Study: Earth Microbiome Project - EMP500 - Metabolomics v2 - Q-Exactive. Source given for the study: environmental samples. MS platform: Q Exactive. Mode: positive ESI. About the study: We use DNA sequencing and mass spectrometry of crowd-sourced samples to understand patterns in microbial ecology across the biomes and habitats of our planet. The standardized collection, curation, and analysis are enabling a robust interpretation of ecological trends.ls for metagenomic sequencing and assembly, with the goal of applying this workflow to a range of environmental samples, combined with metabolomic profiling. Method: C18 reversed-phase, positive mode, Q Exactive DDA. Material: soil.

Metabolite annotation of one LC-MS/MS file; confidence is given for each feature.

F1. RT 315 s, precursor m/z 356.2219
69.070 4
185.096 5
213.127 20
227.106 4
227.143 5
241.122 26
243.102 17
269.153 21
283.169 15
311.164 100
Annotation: Best ion formula, uncertain: C22H30NO3+. Confidence 0.83.
Fragment ions: 69.070: C5H9+ | 185.096: C13H13O+ | 213.127: C15H17O+ | 227.106: C15H15O2+ | 227.143: C16H19O+ | 241.122: C16H17O2+ | 243.102: C15H15O3+ | 269.153: C18H21O2+ | 283.169: C19H23O2+ | 311.164: C20H23O3+

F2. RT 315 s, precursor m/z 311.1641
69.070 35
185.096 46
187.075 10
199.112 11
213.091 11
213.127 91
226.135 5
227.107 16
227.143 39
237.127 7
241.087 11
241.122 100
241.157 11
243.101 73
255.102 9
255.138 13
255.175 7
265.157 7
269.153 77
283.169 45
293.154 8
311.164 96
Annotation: The ion is C20H23O3+. Confidence 0.99.
Fragment ions: 69.070: C5H9+ | 185.096: C13H13O+ | 187.075: C12H11O2+ | 199.112: C14H15O+ | 213.091: C14H13O2+ | 213.127: C15H17O+ | 227.107: C15H15O2+ | 227.143: C16H19O+ | 237.127: C17H17O+ | 241.087: C15H13O3+ | 241.122: C16H17O2+ | 243.101: C15H15O3+ | 255.102: C16H15O3+ | 255.138: C17H19O2+ | 255.175: C18H23O+ | 269.153: C18H21O2+ | 283.169: C19H23O2+ | 293.154: C20H21O2+ | 311.164: C20H23O3+ (precursor)

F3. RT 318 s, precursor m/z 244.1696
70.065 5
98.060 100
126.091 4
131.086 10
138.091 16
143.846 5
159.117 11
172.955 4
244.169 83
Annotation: Best ion formula, uncertain: C16H22NO+. Confidence 0.88.
Fragment ions: 70.065: C4H8N+ | 98.060: C5H8NO+ | 126.091: C7H12NO+ | 131.086: C10H11+ | 138.091: C8H12NO+ | 159.117: C12H15+ | 244.169: C16H22NO+ (precursor)

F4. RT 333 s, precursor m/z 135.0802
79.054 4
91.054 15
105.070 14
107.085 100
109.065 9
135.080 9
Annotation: The ion is C9H11O+. Class: Benzene and substituted derivatives. Confidence 1.00.
Fragment ions: 79.054: C6H7+ | 91.054: C7H7+ | 105.070: C8H9+ | 107.085: C8H11+ | 109.065: C7H9O+ | 135.080: C9H11O+ (precursor)

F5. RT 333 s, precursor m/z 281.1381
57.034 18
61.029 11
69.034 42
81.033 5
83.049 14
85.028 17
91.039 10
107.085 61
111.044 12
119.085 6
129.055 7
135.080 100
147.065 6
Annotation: The ion is C15H21O5+. Confidence 1.00.
Fragment ions: 57.034: C3H5O+ | 61.029: C2H5O2+ | 69.034: C4H5O+ | 81.033: C5H5O+ | 83.049: C5H7O+ | 85.028: C4H5O2+ | 91.039: C3H7O3+ | 107.085: C8H11+ | 111.044: C6H7O2+ | 119.085: C9H11+ | 129.055: C6H9O3+ | 135.080: C9H11O+ | 147.065: C6H11O4+
Structure candidates for C15H22O6 [M+H-H2O]+, most likely first: 0.27 Cc1ccc(C2OC(CO)C(O)C(C(O)CO)O2)cc1C | 0.09 Cc1ccc(C2OCC(O)C(C(O)C(O)CO)O2)cc1C | 0.07 Cc1ccc(C2OCC(O)C(C(O)C(O)CO)O2)c(C)c1 | 0.57 something else

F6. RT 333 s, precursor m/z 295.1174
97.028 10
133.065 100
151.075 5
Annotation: The ion is C15H19O6+. Confidence 1.00.
Fragment ions: 97.028: C5H5O2+ | 133.065: C9H9O+ | 151.075: C9H11O2+

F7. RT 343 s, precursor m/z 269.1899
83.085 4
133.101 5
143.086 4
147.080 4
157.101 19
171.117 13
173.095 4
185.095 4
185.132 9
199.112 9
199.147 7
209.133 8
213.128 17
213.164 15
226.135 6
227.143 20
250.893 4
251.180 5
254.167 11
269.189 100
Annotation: The ion is C19H25O+. Confidence 1.00.
Fragment ions: 83.085: C6H11+ | 133.101: C10H13+ | 143.086: C11H11+ | 147.080: C10H11O+ | 157.101: C12H13+ | 171.117: C13H15+ | 173.095: C12H13O+ | 185.095: C13H13O+ | 185.132: C14H17+ | 199.112: C14H15O+ | 209.133: C16H17+ | 213.128: C15H17O+ | 213.164: C16H21+ | 226.135: C16H18O+• | 227.143: C16H19O+ | 251.180: C19H23+ | 254.167: C18H22O+• | 269.189: C19H25O+ (precursor)

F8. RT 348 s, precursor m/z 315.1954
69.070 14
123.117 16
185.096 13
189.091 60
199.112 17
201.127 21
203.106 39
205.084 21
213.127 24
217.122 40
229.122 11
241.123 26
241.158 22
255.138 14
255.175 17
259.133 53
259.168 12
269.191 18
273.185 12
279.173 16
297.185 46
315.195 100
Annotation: The ion is C20H27O3+. Confidence 1.00.
Fragment ions: 69.070: C5H9+ | 123.117: C9H15+ | 185.096: C13H13O+ | 189.091: C12H13O2+ | 199.112: C14H15O+ | 201.127: C14H17O+ | 203.106: C13H15O2+ | 213.127: C15H17O+ | 217.122: C14H17O2+ | 229.122: C15H17O2+ | 241.123: C16H17O2+ | 241.158: C17H21O+ | 255.138: C17H19O2+ | 255.175: C18H23O+ | 259.133: C16H19O3+ | 259.168: C17H23O2+ | 269.191: C19H25O+ | 273.185: C18H25O2+ | 279.173: C20H23O+ | 297.185: C20H25O2+ | 315.195: C20H27O3+ (precursor)

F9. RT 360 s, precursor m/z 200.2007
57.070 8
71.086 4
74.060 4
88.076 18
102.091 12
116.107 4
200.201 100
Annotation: Likely formula C12H25NO ([M+H]+, ion C12H26NO+). Class: Fatty Acyls. Confidence 0.98.
Fragment ions: 57.070: C4H9+ | 71.086: C5H11+ | 74.060: C3H8NO+ | 88.076: C4H10NO+ | 102.091: C5H12NO+ | 116.107: C6H14NO+ | 200.201: C12H26NO+ (precursor)
Structure candidates for C12H25NO [M+H]+, most likely first: 0.38 Dodecanamide, CCCCCCCCCCCC(N)=O | 0.06 N,N-Dimethyldecanamide, CCCCCCCCCC(=O)N(C)C | 0.56 something else

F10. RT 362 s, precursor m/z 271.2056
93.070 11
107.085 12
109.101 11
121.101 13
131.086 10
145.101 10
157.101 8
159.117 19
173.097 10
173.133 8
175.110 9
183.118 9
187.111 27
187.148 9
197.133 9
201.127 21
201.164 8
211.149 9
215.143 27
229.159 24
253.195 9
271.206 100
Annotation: The ion is C19H27O+. Confidence 1.00.
Fragment ions: 93.070: C7H9+ | 107.085: C8H11+ | 109.101: C8H13+ | 121.101: C9H13+ | 131.086: C10H11+ | 145.101: C11H13+ | 157.101: C12H13+ | 159.117: C12H15+ | 173.097: C12H13O+ | 173.133: C13H17+ | 183.118: C14H15+ | 187.111: C13H15O+ | 187.148: C14H19+ | 197.133: C15H17+ | 201.127: C14H17O+ | 201.164: C15H21+ | 211.149: C16H19+ | 215.143: C15H19O+ | 229.159: C16H21O+ | 253.195: C19H25+ | 271.206: C19H27O+ (precursor)

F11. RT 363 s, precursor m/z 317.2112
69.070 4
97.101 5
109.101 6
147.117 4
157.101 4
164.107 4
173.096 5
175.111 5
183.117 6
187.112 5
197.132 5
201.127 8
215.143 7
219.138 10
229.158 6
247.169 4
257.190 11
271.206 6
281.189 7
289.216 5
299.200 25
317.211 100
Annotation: The ion is C20H29O3+. Confidence 0.99.
Fragment ions: 69.070: C5H9+ | 97.101: C7H13+ | 109.101: C8H13+ | 147.117: C11H15+ | 157.101: C12H13+ | 173.096: C12H13O+ | 175.111: C12H15O+ | 183.117: C14H15+ | 187.112: C13H15O+ | 197.132: C15H17+ | 201.127: C14H17O+ | 215.143: C15H19O+ | 219.138: C14H19O2+ | 229.158: C16H21O+ | 247.169: C16H23O2+ | 257.190: C18H25O+ | 271.206: C19H27O+ | 281.189: C20H25O+ | 289.216: C19H29O2+ | 299.200: C20H27O2+ | 317.211: C20H29O3+ (precursor)

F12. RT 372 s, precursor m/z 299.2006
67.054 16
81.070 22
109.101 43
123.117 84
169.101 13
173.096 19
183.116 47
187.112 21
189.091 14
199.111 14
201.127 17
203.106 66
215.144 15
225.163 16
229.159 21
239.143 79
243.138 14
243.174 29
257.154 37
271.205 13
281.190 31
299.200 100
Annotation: The ion is C20H27O2+. Confidence 0.99.
Fragment ions: 67.054: C5H7+ | 81.070: C6H9+ | 109.101: C8H13+ | 123.117: C9H15+ | 169.101: C13H13+ | 173.096: C12H13O+ | 183.116: C14H15+ | 187.112: C13H15O+ | 189.091: C12H13O2+ | 199.111: C14H15O+ | 201.127: C14H17O+ | 203.106: C13H15O2+ | 225.163: C17H21+ | 229.159: C16H21O+ | 239.143: C17H19O+ | 243.138: C16H19O2+ | 243.174: C17H23O+ | 257.154: C17H21O2+ | 271.205: C19H27O+ | 281.190: C20H25O+ | 299.200: C20H27O2+ (precursor)

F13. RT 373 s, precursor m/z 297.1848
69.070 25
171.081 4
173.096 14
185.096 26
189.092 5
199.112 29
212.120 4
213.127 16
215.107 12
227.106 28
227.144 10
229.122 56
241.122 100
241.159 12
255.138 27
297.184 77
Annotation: The ion is C20H25O2+. Confidence 1.00.
Fragment ions: 69.070: C5H9+ | 171.081: C12H11O+ | 173.096: C12H13O+ | 185.096: C13H13O+ | 189.092: C12H13O2+ | 199.112: C14H15O+ | 213.127: C15H17O+ | 215.107: C14H15O2+ | 227.106: C15H15O2+ | 227.144: C16H19O+ | 229.122: C15H17O2+ | 241.122: C16H17O2+ | 241.159: C17H21O+ | 255.138: C17H19O2+ | 297.184: C20H25O2+ (precursor)

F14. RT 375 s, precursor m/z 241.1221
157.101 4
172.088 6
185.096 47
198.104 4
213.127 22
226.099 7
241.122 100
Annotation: The ion is C16H17O2+. Confidence 0.99.
Fragment ions: 157.101: C12H13+ | 172.088: C12H12O+• | 185.096: C13H13O+ | 213.127: C15H17O+ | 226.099: C15H14O2+• | 241.122: C16H17O2+ (precursor)

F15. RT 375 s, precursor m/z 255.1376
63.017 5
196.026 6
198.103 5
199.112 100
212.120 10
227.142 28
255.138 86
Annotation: The ion is C17H19O2+. Confidence 0.95.
Fragment ions: 199.112: C14H15O+ | 227.142: C16H19O+ | 255.138: C17H19O2+ (precursor)

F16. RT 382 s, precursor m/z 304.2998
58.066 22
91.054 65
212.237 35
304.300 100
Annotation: The ion is C21H38N+. Class: Benzene and substituted derivatives. Confidence 1.00.
Fragment ions: 58.066: C3H8N+ | 91.054: C7H7+ | 212.237: C14H30N+ | 304.300: C21H38N+ (precursor)

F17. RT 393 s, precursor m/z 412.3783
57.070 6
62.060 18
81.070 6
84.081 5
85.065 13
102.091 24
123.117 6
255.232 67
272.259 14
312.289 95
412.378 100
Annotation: Likely formula C25H49NO3 ([M+H]+, ion C25H50NO3+). Class: Fatty Acyls. Confidence 0.90.
Fragment ions: 57.070: C4H9+ | 62.060: C2H8NO+ | 81.070: C6H9+ | 84.081: C5H10N+ | 85.065: C5H9O+ | 102.091: C5H12NO+ | 123.117: C9H15+ | 255.232: C16H31O2+ | 272.259: C16H34NO2+ | 312.289: C19H38NO2+ | 412.378: C25H50NO3+ (precursor)
Structure candidates for C25H49NO3 [M+H]+, most likely first: 0.18 CCCCCCCCCCCCCC(=O)OCCN1C(C)(C)CC(O)CC1(C)C (in silico) | 0.82 something else

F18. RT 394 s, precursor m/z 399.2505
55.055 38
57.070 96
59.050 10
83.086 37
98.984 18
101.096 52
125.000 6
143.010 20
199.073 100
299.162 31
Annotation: C18H39O7P, seen as [M+H]+; assigned to Tri(butoxyethyl)phosphate, CCCCOCCOP(=O)(OCCOCCCC)OCCOCCCC. Class: Organic phosphoric acids and derivatives. Confidence 0.97.
Fragment ions: 55.055: C4H7+ | 57.070: C4H9+ from *CCCC | 59.050: C3H7O+ | 83.086: C6H11+ | 98.984: H4O4P+ | 101.096: C6H13O+ from *CCOCCCC | 125.000: C2H6O4P+ | 143.010: C2H8O5P+ | 199.073: C6H16O5P+ | 299.162: C12H28O6P+ from *OP(=O)(OCCOCCCC)OCCOCCCC
Structure candidates for C18H39O7P [M+H]+, most likely first: 0.97 Tri(butoxyethyl)phosphate, CCCCOCCOP(=O)(OCCOCCCC)OCCOCCCC | 0.03 something else

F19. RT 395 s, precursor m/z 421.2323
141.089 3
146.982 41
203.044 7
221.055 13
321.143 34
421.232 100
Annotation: Likely formula C18H39O7P ([M+Na]+, ion C18H39NaO7P+). Class: Organic phosphoric acids and derivatives. Confidence 1.00.
Fragment ions: 141.089: C6H14NaO2+ | 146.982: C2H5NaO4P+ | 203.044: C6H13NaO4P+ | 221.055: C6H15NaO5P+ | 321.143: C12H27NaO6P+ | 421.232: C18H39NaO7P+ (precursor)
Structure candidates for C18H39O7P [M+Na]+, most likely first: 0.17 Tri(butoxyethyl)phosphate, CCCCOCCOP(=O)(OCCOCCCC)OCCOCCCC | 0.83 something else

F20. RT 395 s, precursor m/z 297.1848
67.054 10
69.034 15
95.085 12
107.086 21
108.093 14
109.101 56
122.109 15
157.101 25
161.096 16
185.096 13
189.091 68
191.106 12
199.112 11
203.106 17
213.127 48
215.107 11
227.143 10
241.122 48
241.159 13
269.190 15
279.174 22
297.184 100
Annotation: The ion is C20H25O2+. Confidence 1.00.
Fragment ions: 67.054: C5H7+ | 69.034: C4H5O+ | 95.085: C7H11+ | 107.086: C8H11+ | 109.101: C8H13+ | 157.101: C12H13+ | 161.096: C11H13O+ | 185.096: C13H13O+ | 189.091: C12H13O2+ | 191.106: C12H15O2+ | 199.112: C14H15O+ | 203.106: C13H15O2+ | 213.127: C15H17O+ | 215.107: C14H15O2+ | 227.143: C16H19O+ | 241.122: C16H17O2+ | 241.159: C17H21O+ | 269.190: C19H25O+ | 279.174: C20H23O+ | 297.184: C20H25O2+ (precursor)

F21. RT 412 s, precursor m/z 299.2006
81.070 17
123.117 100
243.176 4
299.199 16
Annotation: The ion is C20H27O2+. Confidence 0.99.
Fragment ions: 81.070: C6H9+ | 123.117: C9H15+ | 299.199: C20H27O2+ (precursor)

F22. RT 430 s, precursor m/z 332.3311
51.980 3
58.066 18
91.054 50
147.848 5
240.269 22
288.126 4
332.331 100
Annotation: Benzyl-dimethyl-tetradecylammonium, CCCCCCCCCCCCCC[N+](C)(C)Cc1ccccc1 or a close isomer (C23H42N, [M]+). Class: Benzene and substituted derivatives. Confidence 0.95.
Fragment ions: 58.066: C3H8N+ | 91.054: C7H7+ | 240.269: C16H34N+ | 332.331: C23H42N+ (precursor)
Structure candidates for C23H42N [M]+, most likely first: 0.95 Benzyl-dimethyl-tetradecylammonium, CCCCCCCCCCCCCC[N+](C)(C)Cc1ccccc1 | 0.05 something else

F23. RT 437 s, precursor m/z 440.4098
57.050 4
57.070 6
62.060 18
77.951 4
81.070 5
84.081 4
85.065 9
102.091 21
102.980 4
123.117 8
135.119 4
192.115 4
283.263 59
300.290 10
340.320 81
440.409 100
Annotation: Likely formula C27H53NO3 ([M+H]+, ion C27H54NO3+). Class: Fatty Acyls. Confidence 0.98.
Fragment ions: 57.070: C4H9+ | 62.060: C2H8NO+ | 81.070: C6H9+ | 84.081: C5H10N+ | 85.065: C5H9O+ | 102.091: C5H12NO+ | 123.117: C9H15+ | 283.263: C18H35O2+ | 300.290: C18H38NO2+ | 340.320: C21H42NO2+ | 440.409: C27H54NO3+ (precursor)
Structure candidates for C27H53NO3 [M+H]+, most likely first: 0.20 CCCCCCCCCCCCCCCC(=O)OCCN1C(C)(C)CC(O)CC1(C)C (in silico) | 0.80 something else

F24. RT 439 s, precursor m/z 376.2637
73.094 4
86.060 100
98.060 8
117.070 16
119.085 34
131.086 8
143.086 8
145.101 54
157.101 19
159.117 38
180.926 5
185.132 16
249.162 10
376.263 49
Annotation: Best ion formula, uncertain: C26H34NO+. Confidence 0.58.
Fragment ions: 86.060: C4H8NO+ | 98.060: C5H8NO+ | 117.070: C9H9+ | 119.085: C9H11+ | 131.086: C10H11+ | 143.086: C11H11+ | 145.101: C11H13+ | 157.101: C12H13+ | 159.117: C12H15+ | 185.132: C14H17+ | 376.263: C26H34NO+ (precursor)

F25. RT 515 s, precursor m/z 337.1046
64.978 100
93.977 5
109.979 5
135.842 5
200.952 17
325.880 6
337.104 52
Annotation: No annotation.

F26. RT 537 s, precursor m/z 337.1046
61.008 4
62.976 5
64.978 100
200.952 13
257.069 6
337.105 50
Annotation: Not annotated.

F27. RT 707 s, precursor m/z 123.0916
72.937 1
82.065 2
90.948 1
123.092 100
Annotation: The ion is C7H11N2+. Confidence 1.00.
Fragment ions: 82.065: C5H8N+ | 123.092: C7H11N2+ (precursor)

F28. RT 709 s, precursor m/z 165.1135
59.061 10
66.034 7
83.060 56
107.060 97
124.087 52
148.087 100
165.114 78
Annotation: The ion is C8H13N4+. Confidence 1.00.
Fragment ions: 59.061: C2H7N2+ | 66.034: C4H4N+ | 83.060: C4H7N2+ | 107.060: C6H7N2+ | 124.087: C6H10N3+ | 148.087: C8H10N3+ | 165.114: C8H13N4+ (precursor)
